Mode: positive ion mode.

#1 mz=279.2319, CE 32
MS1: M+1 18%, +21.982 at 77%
67.0544  67 C5H7+
81.0699  95 C6H9+
95.0856  92 C7H11+
109.1013  77 C8H13+
121.1014  10 C9H13+
123.1169  56 C9H15+
135.1167  8 C10H15+
137.1325  22 C10H17+
261.2212  9 C18H29O+ (H2O lost)
279.2320  100 C18H31O2+ precursor
ID: Composition C18H31O2+; not identified further. Likely class: Fatty Acyls. Eluted at 16.0 min.

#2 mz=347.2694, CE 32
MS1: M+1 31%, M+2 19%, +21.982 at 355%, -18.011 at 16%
61.0399  12
81.0699  12 C6H9+
121.1013  16 C9H13+
133.1015  13 C10H13+
203.1798  12 C15H23+
269.2262  28 C20H29+ (CH6N2O2 lost)
287.2370  39 C20H31O+ (CH4N2O lost)
304.2634  13 C20H34NO+ (HNCO lost)
330.2428  100 C21H32NO2+ (NH3 lost)
347.2658  37 C21H35N2O2+ precursor
ID: Likely formula C21H34N2O2 ([M+H]+, ion C21H35N2O2+). Eluted at 16.0 min.
Ranked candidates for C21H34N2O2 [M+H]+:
  CCCCCC=CCC=CCC=CCC=CCCCC(=O)NC(N)=O (in silico), p=0.19
  none of these, p=0.81

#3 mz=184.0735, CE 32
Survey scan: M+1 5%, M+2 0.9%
60.0811  4 C3H10N+
71.0732  1
86.0965  28 C5H12N+ (H3PO4 lost)
98.9845  1 H4O4P+ (C5H11N lost)
100.9488  1
104.1075  1
124.9792  1
125.0000  26 C2H6O4P+ (C3H9N lost)
131.0005  3
184.0735  100 C5H15NO4P+ precursor
ID: Composition C5H15NO4P+; not identified further. Possibly formed in the source. Eluted at 16.1 min.

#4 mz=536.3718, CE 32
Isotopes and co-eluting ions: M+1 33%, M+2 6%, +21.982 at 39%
60.0810  4
86.0964  16 C5H12N+
104.1070  73 C5H14NO+
125.0000  9 C2H6O4P+
184.0735  100 C5H15NO4P+
219.1354  2
255.1575  3
339.2502  14
340.2534  12
518.3600  7 C27H53NO6P+ (H2O lost)
ID: [M+H]+ of LPC 19:1, C27H54NO7P (rule-based lipid annotation). Eluted at 16.1 min.

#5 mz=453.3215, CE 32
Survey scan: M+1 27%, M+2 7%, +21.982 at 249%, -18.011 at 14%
67.0544  18 C5H7+
69.0335  25 C4H5O+
81.0700  29 C6H9+
93.0702  20 C7H9+
95.0855  34 C7H11+
107.0854  21 C8H11+
109.1006  27 C8H13+
121.1015  26 C9H13+
271.2415  30 C20H31+
289.2524  100 C20H33O+
ID: Composition C26H45O6+; not identified further. Eluted at 16.1 min.

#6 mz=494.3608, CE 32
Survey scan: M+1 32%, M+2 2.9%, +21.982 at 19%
54.9253  3
60.0810  4 C3H10N+
86.0965  30 C5H12N+
104.1071  66 C5H14NO+
125.0000  25 C2H6O4P+
166.0619  2
181.0261  15 C5H10O5P+
184.0736  32 C5H15NO4P+
240.0999  13 C8H19NO5P+
494.3608  100 C25H53NO6P+ precursor
ID: Lipid LPC O-17:1 (C25H52NO6P, [M+H]+); chains and positions are not fixed. Eluted at 16.2 min.

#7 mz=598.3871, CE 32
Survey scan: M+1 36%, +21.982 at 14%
60.0810  5 C3H10N+
86.0965  19 C5H12N+
104.1071  88 C5H14NO+
125.0000  10 C2H6O4P+
184.0736  100 C5H15NO4P+
273.9689  2
435.9248  2
453.9330  2
580.3839  5
598.3896  19 C32H57NO7P+ precursor
ID: LPC 24:5, C32H56NO7P, [M+H]+; lysophosphatidylcholine by its class-specific fragments. Eluted at 16.2 min.

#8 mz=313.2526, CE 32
57.0338  31 C3H5O+
57.0701  100 C4H9+
69.0701  20 C5H9+
71.0857  84 C5H11+
81.0700  34 C6H9+
83.0856  31 C6H11+
85.1013  58 C6H13+
95.0856  55 C7H11+
97.1014  17 C7H13+
109.1014  30 C8H13+
ID: Composition C22H33O+; not identified further. Eluted at 16.2 min.

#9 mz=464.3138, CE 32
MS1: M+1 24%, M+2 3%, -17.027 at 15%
69.0699  4
81.0699  6 C6H9+
84.0810  8 C5H10N+
95.0857  6 C7H11+
155.0113  5 C3H8O5P+
292.2999  100 C20H38N+
310.3104  59 C20H40NO+
390.2772  9 C20H41NO4P+ (C3H6O2 lost)
446.3026  30 C23H45NO5P+ (H2O lost)
464.3138  52 C23H47NO6P+ precursor
ID: Likely formula C23H46NO6P ([M+H]+, ion C23H47NO6P+). Likely class: Glycerophospholipids. Eluted at 16.2 min.
Ranked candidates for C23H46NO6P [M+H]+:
  CCCCCC=CCC=CCCCCCCCCNCCOP(=O)(O)OCC(O)CO (in silico), p=0.13
  none of these, p=0.87

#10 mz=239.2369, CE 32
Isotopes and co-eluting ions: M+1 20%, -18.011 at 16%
57.0702  100 C4H9+
67.0545  31 C5H7+
69.0700  22 C5H9+
71.0857  73 C5H11+
81.0700  49 C6H9+
83.0856  39 C6H11+
85.1012  42 C6H13+
95.0856  92 C7H11+
97.1013  20 C7H13+
109.1013  44 C8H13+
ID: Composition C16H31O+; not identified further. Likely class: Fatty Acyls. Eluted at 16.2 min.

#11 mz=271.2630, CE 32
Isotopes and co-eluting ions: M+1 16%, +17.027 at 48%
55.0546  5 C4H7+
57.0702  20 C4H9+
69.0700  9 C5H9+
71.0857  11 C5H11+
83.0856  8 C6H11+
85.1013  7 C6H13+
97.1016  6 C7H13+
103.0755  18 C5H11O2+
117.0912  10 C6H13O2+
271.2638  100 C17H35O2+ precursor
ID: Likely formula C17H34O2 ([M+H]+, ion C17H35O2+). Likely class: Fatty Acyls. Eluted at 16.2 min.
Ranked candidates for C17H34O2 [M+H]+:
  Methyl hexadecanoate, CCCCCCCCCCCCCCCC(=O)OC, p=0.38
  none of these, p=0.62

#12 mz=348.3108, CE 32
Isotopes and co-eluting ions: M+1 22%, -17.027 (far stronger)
57.0702  24
71.0856  20 C5H11+
81.0699  12 C6H9+
83.0854  10 C6H11+
85.1012  18 C6H13+
95.0856  24 C7H11+
109.1018  13 C8H13+
239.2372  47 C16H31O+
257.2471  8 C16H33O2+ (C3H9NO2 lost)
313.2738  100 C19H37O3+ (H2O + NH3 lost)
ID: Tentative: MG 16:0 (C19H38O4, [M+NH4]+). Class: monoacylglycerol. Eluted at 16.2 min.

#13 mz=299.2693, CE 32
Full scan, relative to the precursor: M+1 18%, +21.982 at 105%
57.0702  11 C4H9+
61.0399  100
71.0856  9 C5H11+
81.0700  5 C6H9+
85.1012  6 C6H13+
95.0856  9 C7H11+
109.1013  5 C8H13+
239.2373  11 C16H31O+ (CH4N2O lost)
256.2635  94 C16H34NO+ (HNCO lost)
299.2684  24 C17H35N2O2+ precursor
ID: Likely formula C17H34N2O2 ([M+H]+, ion C17H35N2O2+). Eluted at 16.2 min.
Ranked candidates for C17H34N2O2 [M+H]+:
  N-carbamoylhexadecanamide, CCCCCCCCCCCCCCCC(=O)NC(N)=O, p=0.27
  none of these, p=0.73

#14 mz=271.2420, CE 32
57.0701  8 C4H9+
121.1010  7 C9H13+
131.0861  12 C10H11+
133.1015  6 C10H13+
145.1017  12 C11H13+
159.1165  9 C12H15+
173.1326  17 C13H17+ (C7H14 lost)
187.1482  10 C14H19+ (C6H12 lost)
189.1637  6 C14H21+ (C6H10 lost)
271.2432  100 C20H31+ precursor
ID: Composition C20H31+; not identified further. Eluted at 16.2 min.

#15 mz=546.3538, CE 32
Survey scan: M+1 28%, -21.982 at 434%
57.0702  2
60.0811  2
71.0731  1
71.0857  2
86.0965  16 C5H12N+
104.1071  100 C5H14NO+
146.9819  18 C2H5NaO4P+
341.3049  6 C21H41O3+
487.2798  47 C23H45NaO7P+ (C3H9N lost)
546.3533  18 C26H54NNaO7P+ precursor
ID: [M+Na]+ of LPC 18:0, C26H54NO7P; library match, given at the level the spectrum supports. Compound class: lysophosphatidylcholine. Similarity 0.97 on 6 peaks. Eluted at 16.2 min.

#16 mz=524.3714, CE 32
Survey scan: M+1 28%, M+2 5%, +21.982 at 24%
60.0809  4
86.0964  17 C5H12N+
104.1071  72 C5H14NO+
125.0001  9 C2H6O4P+
166.0611  1
184.0735  100 C5H15NO4P+
258.1117  2
341.3093  2
506.3621  6 C26H53NO6P+ (H2O lost)
524.3711  24 C26H55NO7P+ precursor
ID: Lipid: LPC 18:0 (C26H54NO7P, [M+H]+). The spectrum gives chain length, not branching or attachment site. Eluted at 16.3 min.

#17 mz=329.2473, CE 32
81.0700  7 C6H9+
93.0700  8 C7H9+
119.0857  8 C9H11+
121.1013  9 C9H13+
131.0857  8 C10H11+
133.1014  9 C10H13+
145.1014  7 C11H13+
161.1323  9 C12H17+
175.1475  8 C13H19+
329.2475  100 C22H33O2+ precursor
ID: Composition C22H33O2+; not identified further. Likely class: Fatty Acyls. Eluted at 16.3 min.

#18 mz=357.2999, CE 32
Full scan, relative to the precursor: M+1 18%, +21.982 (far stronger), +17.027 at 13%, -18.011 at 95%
69.0700  43 C5H9+
81.0700  53 C6H9+
83.0856  48 C6H11+
95.0856  69 C7H11+
109.1014  43 C8H13+
121.1013  86 C9H13+
135.1169  75 C10H15+
247.2422  89 C18H31+
265.2525  100 C18H33O+ (C3H8O3 lost)
339.2892  73 C21H39O3+ (H2O lost)
ID: C21H40O4, seen as [M+H]+: MG 18:1. Belongs to monoacylglycerol. Eluted at 16.3 min.

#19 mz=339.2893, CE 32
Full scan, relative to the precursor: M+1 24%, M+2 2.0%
55.0545  12 C4H7+
69.0700  20 C5H9+
81.0699  14 C6H9+
83.0855  18 C6H11+
95.0855  18 C7H11+
97.1013  16 C7H13+
109.1013  11 C8H13+
121.1012  12 C9H13+
265.2530  10 C18H33O+ (C3H6O2 lost)
339.2895  100 C21H39O3+ precursor
ID: Composition C21H39O3+; not identified further. Likely class: Glycerolipids. Co-elutes with scan 18, which gives this ion as a fragment: possibly formed in the source. Eluted at 16.3 min.

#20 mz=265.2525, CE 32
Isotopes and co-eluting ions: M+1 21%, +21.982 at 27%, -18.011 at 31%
69.0700  23 C5H9+
81.0700  22 C6H9+
83.0856  25 C6H11+
95.0856  28 C7H11+
97.1013  22 C7H13+
109.1013  19 C8H13+
121.1013  28 C9H13+
135.1169  26 C10H15+
247.2421  28 C18H31+ (H2O lost)
265.2526  100 C18H33O+ precursor
ID: Composition C18H33O+; not identified further. Likely class: Fatty Acyls. Eluted at 16.3 min.

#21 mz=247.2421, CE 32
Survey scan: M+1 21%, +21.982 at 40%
79.0543  11 C6H7+
81.0700  15 C6H9+
93.0700  17 C7H9+
95.0856  17 C7H11+
107.0857  19 C8H11+
109.1013  11 C8H13+
121.1013  56 C9H13+
135.1169  39 C10H15+
149.1327  17 C11H17+ (C7H14 lost)
247.2421  100 C18H31+ precursor
ID: Composition C18H31+; not identified further. Eluted at 16.3 min.

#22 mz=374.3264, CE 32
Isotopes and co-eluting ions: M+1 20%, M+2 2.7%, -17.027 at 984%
69.0697  21
81.0703  22 C6H9+
83.0853  22 C6H11+
95.0861  28 C7H11+
97.1016  20 C7H13+
121.1015  40 C9H13+
135.1165  33 C10H15+
247.2419  50 C18H31+
265.2528  100 C18H33O+
339.2897  76 C21H39O3+ (H2O + NH3 lost)
ID: Level 3: C21H40O4 | [M+NH4]+ | MG 18:1 or isomer. Belongs to monoacylglycerol. Eluted at 16.3 min.

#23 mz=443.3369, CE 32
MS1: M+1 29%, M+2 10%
57.0702  76 C4H9+
71.0858  77 C5H11+
81.0701  50 C6H9+
83.0854  38 C6H11+
85.1013  58 C6H13+
95.0857  90 C7H11+
97.1014  62 C7H13+
109.1015  51 C8H13+
127.0391  41 C6H7O3+
267.2679  100 C18H35O+
ID: Best ion formula, uncertain: C25H47O6+. Eluted at 16.4 min.

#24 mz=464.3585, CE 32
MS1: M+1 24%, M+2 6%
57.0701  29 C4H9+
85.0286  29 C4H5O2+
97.0288  46 C5H5O2+
109.0285  40 C6H5O2+
127.0391  73 C6H7O3+
145.0500  30 C6H9O4+
183.0996  61
267.2690  57 C18H35O+
411.3106  100 C24H43O5+ (2 H2O + NH3 lost)
429.3214  40 C24H45O6+ (H2O + NH3 lost)
ID: Likely formula C24H46O7 ([M+NH4]+, ion C24H50NO7+). Eluted at 16.4 min.

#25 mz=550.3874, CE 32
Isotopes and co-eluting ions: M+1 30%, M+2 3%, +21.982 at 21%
60.0811  5 C3H10N+
86.0965  17 C5H12N+
104.1071  71 C5H14NO+
125.0000  9 C2H6O4P+
184.0735  100 C5H15NO4P+
258.1106  1
367.3217  1
532.3766  6 C28H55NO6P+ (H2O lost)
550.3876  22 C28H57NO7P+ precursor
ID: lysophosphatidylcholine; LPC 20:1; C28H56NO7P; [M+H]+. The chain is known only by its carbons and double bonds. Eluted at 16.4 min.

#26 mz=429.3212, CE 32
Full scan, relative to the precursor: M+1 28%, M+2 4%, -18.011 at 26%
57.0701  77 C4H9+
71.0856  72 C5H11+
81.0700  56 C6H9+
85.0284  52 C4H5O2+
85.1010  61 C6H13+
95.0858  85 C7H11+
97.0287  100 C5H5O2+
109.0287  59 C6H5O2+
109.1016  56 C8H13+
127.0393  97 C6H7O3+
ID: Composition C24H45O6+; not identified further. Eluted at 16.4 min.

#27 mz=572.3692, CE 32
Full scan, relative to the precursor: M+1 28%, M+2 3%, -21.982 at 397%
57.0289  2
60.0813  2
86.0964  14 C5H12N+
95.0858  1
104.1071  100 C5H14NO+
146.9818  19 C2H5NaO4P+
367.3200  6 C23H43O3+
469.2678  1
513.2952  61 C25H47NaO7P+ (C3H9N lost)
572.3658  26 C28H56NNaO7P+ precursor
ID: Likely formula C28H56NO7P ([M+Na]+, ion C28H56NNaO7P+). Likely class: Glycerophospholipids. Eluted at 16.4 min.

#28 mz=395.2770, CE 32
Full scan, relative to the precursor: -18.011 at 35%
57.0705  1 C4H9+
80.9475  1
83.0859  1 C6H11+
95.0858  2 C7H11+
123.1175  1 C9H15+
313.2738  2 C19H37O3+ (C2H3NaO2 lost)
335.2558  5 C19H36NaO3+ (C2H4O2 lost)
363.2550  3
377.3410  1
395.2774  100 C21H40NaO5+ precursor
ID: Composition C21H40NaO5+; not identified further. Another ion of the same compound would help confirm this. Eluted at 16.4 min.

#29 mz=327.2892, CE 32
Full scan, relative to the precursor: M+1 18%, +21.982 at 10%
57.0338  7 C3H5O+
57.0702  21 C4H9+
71.0857  20 C5H11+
81.0700  7 C6H9+
83.0856  7 C6H11+
85.1012  12 C6H13+
95.0856  12 C7H11+
98.9842  7
109.1015  7 C8H13+
327.2901  100 C20H39O3+ precursor
ID: Composition C20H39O3+; not identified further. Likely class: Glycerolipids. Eluted at 16.4 min.

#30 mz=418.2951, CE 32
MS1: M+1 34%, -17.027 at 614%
81.0697  65 C6H9+
91.0546  54 C7H7+
93.0702  83 C7H9+
95.0857  100 C7H11+
105.0696  53 C8H9+
119.0854  92 C9H11+
121.1014  63 C9H13+
133.1022  78 C10H13+
145.1011  55 C11H13+
161.1325  53 C12H17+
ID: Composition C25H40NO4+; not identified further. Eluted at 16.5 min.

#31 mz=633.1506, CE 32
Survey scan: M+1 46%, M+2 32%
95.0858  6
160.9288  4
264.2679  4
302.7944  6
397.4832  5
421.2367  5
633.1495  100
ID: No annotation. Eluted at 16.5 min.

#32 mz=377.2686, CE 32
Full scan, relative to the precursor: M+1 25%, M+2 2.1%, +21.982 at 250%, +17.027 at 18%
93.0697  16 C7H9+
119.0855  22 C9H11+
121.1013  25 C9H13+
133.1013  19 C10H13+
147.1167  15 C11H15+
203.1793  17 C15H23+
245.2278  15
269.2264  30 C20H29+
287.2369  45 C20H31O+ (C3H6O3 lost)
377.2680  100 C23H37O4+ precursor
ID: Composition C23H37O4+; not identified further. Likely class: Fatty Acyls. Eluted at 16.5 min.

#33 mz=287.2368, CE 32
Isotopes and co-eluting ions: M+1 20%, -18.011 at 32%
105.0699  11 C8H9+
117.0698  7 C9H9+
131.0857  13 C10H11+
145.1013  7 C11H13+
157.1010  8 C12H13+
171.1169  10 C13H15+
185.1329  7 C14H17+
203.1799  8 C15H23+ (C5H8O lost)
269.2262  35 C20H29+ (H2O lost)
287.2372  100 C20H31O+ precursor
ID: Composition C20H31O+; not identified further. Eluted at 16.5 min.

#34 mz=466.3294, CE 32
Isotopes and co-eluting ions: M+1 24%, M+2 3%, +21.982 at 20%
69.0695  2
84.0809  8 C5H10N+
97.1005  2
98.9836  2
155.0102  5 C3H8O5P+
294.3155  100 C20H40N+
312.3259  44 C20H42NO+
392.2925  6 C20H43NO4P+ (C3H6O2 lost)
448.3178  24 C23H47NO5P+ (H2O lost)
466.3294  39 C23H49NO6P+ precursor
ID: Likely formula C23H48NO6P ([M+H]+, ion C23H49NO6P+). Likely class: Glycerophospholipids. Eluted at 16.5 min.

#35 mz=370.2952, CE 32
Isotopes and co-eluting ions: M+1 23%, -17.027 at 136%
67.0544  29 C5H7+
81.0699  49 C6H9+
95.0858  56 C7H11+
109.1015  38 C8H13+
123.1168  24 C9H15+
147.1168  27 C11H15+
245.2277  44
263.2368  100 C18H31O+
311.2950  77 C20H39O2+ (CHNO2 lost)
338.1646  54
ID: Likely formula C21H36O4 ([M+NH4]+, ion C21H40NO4+). Likely class: Fatty Acyls. Eluted at 16.5 min.

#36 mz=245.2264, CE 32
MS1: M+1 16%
95.0856  9 C7H11+
119.0858  9 C9H11+
121.1014  13 C9H13+
133.1013  16 C10H13+
147.1169  13 C11H15+ (C7H14 lost)
149.1328  9 C11H17+ (C7H12 lost)
161.1325  16 C12H17+ (C6H12 lost)
163.1483  11 C12H19+ (C6H10 lost)
175.1485  12 C13H19+ (C5H10 lost)
245.2260  100 C18H29+ precursor
ID: Composition C18H29+; not identified further. Possibly an in-source product of scan 32. Eluted at 16.5 min.

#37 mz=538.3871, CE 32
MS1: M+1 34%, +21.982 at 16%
60.0810  4
80.9473  2
86.0964  16 C5H12N+
104.1070  67 C5H14NO+
125.0000  8 C2H6O4P+
184.0734  100 C5H15NO4P+
339.2487  4
340.2538  5
355.3235  2
520.3778  8 C27H55NO6P+ (H2O lost)
ID: LPC 19:0, C27H56NO7P, [M+H]+; lysophosphatidylcholine by its class-specific fragments. Eluted at 16.5 min.

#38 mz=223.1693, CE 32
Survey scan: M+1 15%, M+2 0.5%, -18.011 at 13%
93.0700  69 C7H9+
95.0856  28 C7H11+
107.0857  51 C8H11+
121.1014  36 C9H13+
135.0805  36 C9H11O+ (C5H12O lost)
149.0963  37 C10H13O+ (C4H10O lost)
163.1481  100 C12H19+ (C2H4O2 lost)
187.1481  27 C14H19+ (2 H2O lost)
205.1587  45 C14H21O+ (H2O lost)
223.1697  49 C14H23O2+ precursor
ID: Composition C14H23O2+; not identified further. Eluted at 16.5 min.

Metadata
Organism or sample type: Homo sapiens
MS platform: Thermo Q Exactive HF-X Orbitrap
Study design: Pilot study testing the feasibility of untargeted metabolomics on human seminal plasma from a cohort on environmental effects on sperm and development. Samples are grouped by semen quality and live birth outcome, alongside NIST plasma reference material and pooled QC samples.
Run details: run type: standard; material: NIST SRM 1950 blood plasma; chromatography: Reversed phase; Acquity UPLC HSS T3 C18 (100 x 2.1mm, 1.8um)
Title: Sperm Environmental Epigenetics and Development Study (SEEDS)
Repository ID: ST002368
